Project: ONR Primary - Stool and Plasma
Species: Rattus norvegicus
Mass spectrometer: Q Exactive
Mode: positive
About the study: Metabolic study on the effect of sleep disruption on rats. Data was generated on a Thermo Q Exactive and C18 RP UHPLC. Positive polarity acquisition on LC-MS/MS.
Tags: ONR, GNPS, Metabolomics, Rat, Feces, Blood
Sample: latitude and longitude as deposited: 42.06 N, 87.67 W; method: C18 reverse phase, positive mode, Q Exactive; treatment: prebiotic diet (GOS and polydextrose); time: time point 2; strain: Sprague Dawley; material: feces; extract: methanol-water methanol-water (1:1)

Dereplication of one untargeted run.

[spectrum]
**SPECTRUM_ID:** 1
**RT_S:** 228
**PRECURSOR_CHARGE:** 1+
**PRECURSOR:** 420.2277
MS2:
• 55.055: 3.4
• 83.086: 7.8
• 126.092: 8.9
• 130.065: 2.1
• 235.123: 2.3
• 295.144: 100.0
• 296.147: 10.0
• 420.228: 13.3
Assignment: Likely formula C25H29N3O3 ([M+H]+, ion C25H30N3O3+).
Assigned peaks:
  83.086 C6H11+
  126.092 C7H12NO+
  295.144 C18H19N2O2+
  420.228 C25H30N3O3+ (precursor)

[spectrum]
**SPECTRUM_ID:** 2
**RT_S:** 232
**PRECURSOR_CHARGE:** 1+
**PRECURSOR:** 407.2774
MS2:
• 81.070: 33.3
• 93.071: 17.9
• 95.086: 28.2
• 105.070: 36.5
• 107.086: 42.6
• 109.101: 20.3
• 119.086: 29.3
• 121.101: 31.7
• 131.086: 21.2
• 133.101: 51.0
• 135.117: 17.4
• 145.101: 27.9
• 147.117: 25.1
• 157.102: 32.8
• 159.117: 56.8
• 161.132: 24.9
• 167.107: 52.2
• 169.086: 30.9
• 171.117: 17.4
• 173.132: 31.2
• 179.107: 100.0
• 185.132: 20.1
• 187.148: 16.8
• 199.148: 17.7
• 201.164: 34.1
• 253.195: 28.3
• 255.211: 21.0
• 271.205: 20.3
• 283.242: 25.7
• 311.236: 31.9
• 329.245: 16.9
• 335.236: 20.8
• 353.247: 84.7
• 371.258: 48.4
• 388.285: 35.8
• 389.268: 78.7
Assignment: Likely formula C24H38O5 ([M+H]+, ion C24H39O5+). Class: Steroids and steroid derivatives.
Assigned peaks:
  81.070 C6H9+
  93.071 C7H9+
  95.086 C7H11+
  105.070 C8H9+
  107.086 C8H11+
  109.101 C8H13+
  119.086 C9H11+
  131.086 C10H11+
  133.101 C10H13+
  135.117 C10H15+
  145.101 C11H13+
  147.117 C11H15+
  157.102 C12H13+
  159.117 C12H15+
  161.132 C12H17+
  167.107 C10H15O2+
  169.086 C9H13O3+
  171.117 C13H15+
  173.132 C13H17+
  179.107 C11H15O2+
  185.132 C14H17+
  187.148 C14H19+
  199.148 C15H19+
  201.164 C15H21+
  255.211 C19H27+
  283.242 C21H31+
  311.236 C22H31O+ loss of C2H8O4
  353.247 C24H33O2+ loss of 3 H2O
  371.258 C24H35O3+ loss of 2 H2O

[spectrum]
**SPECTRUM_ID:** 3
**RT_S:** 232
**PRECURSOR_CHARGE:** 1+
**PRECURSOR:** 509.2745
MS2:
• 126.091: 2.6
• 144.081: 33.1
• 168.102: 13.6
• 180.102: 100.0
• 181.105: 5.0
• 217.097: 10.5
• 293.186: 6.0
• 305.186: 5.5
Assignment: Unassigned.

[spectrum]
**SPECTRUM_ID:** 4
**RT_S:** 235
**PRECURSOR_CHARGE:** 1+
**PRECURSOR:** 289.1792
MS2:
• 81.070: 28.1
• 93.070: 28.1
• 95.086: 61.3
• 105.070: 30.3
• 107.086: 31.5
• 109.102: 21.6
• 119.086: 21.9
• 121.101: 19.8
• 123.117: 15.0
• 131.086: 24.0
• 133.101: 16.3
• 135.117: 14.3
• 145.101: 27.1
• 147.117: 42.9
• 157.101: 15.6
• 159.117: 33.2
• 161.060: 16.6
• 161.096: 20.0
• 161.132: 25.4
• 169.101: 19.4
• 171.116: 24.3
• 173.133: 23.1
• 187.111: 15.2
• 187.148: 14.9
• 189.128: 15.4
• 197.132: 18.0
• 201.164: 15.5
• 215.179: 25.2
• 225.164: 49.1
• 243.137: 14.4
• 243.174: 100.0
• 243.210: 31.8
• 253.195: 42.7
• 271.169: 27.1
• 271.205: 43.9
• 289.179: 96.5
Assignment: Level 3: related to the [M+H-H2O]+ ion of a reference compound, C=C1CCC2C(C)(C(=O)O)CCCC2(C)C1CCC(=CCO)CO, with -C2H6 (-30.0470 Da). 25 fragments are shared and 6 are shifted. That gives C18H25O3+. The scaffold is a hypothesis.
Assigned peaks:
  81.070 C6H9+
  93.070 C7H9+
  95.086 C7H11+
  105.070 C8H9+
  107.086 C8H11+
  109.102 C8H13+
  119.086 C9H11+
  123.117 C9H15+
  131.086 C10H11+
  133.101 C10H13+
  135.117 C10H15+
  145.101 C11H13+
  147.117 C11H15+
  157.101 C12H13+
  159.117 C12H15+
  161.096 C11H13O+
  161.132 C12H17+
  169.101 C13H13+
  171.116 C13H15+
  173.133 C13H17+
  187.148 C14H19+
  215.179 C16H23+ loss of C2H2O3
  225.164 C17H21+ loss of CH2O2 + H2O
  243.174 C17H23O+ loss of CH2O2
  271.169 C18H23O2+ loss of H2O
  289.179 C18H25O3+ (precursor)

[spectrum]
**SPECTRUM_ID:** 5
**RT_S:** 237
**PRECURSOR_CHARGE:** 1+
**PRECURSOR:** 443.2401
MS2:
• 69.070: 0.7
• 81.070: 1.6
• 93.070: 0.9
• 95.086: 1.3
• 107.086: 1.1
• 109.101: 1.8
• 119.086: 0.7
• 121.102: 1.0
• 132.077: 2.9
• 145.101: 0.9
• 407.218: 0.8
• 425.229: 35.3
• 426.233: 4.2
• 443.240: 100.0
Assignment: Likely formula C24H36O6 ([M+Na]+, ion C24H36NaO6+).
Assigned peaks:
  81.070 C6H9+
  109.101 C8H13+
  425.229 C24H34NaO5+ loss of H2O
  443.240 C24H36NaO6+ (precursor)
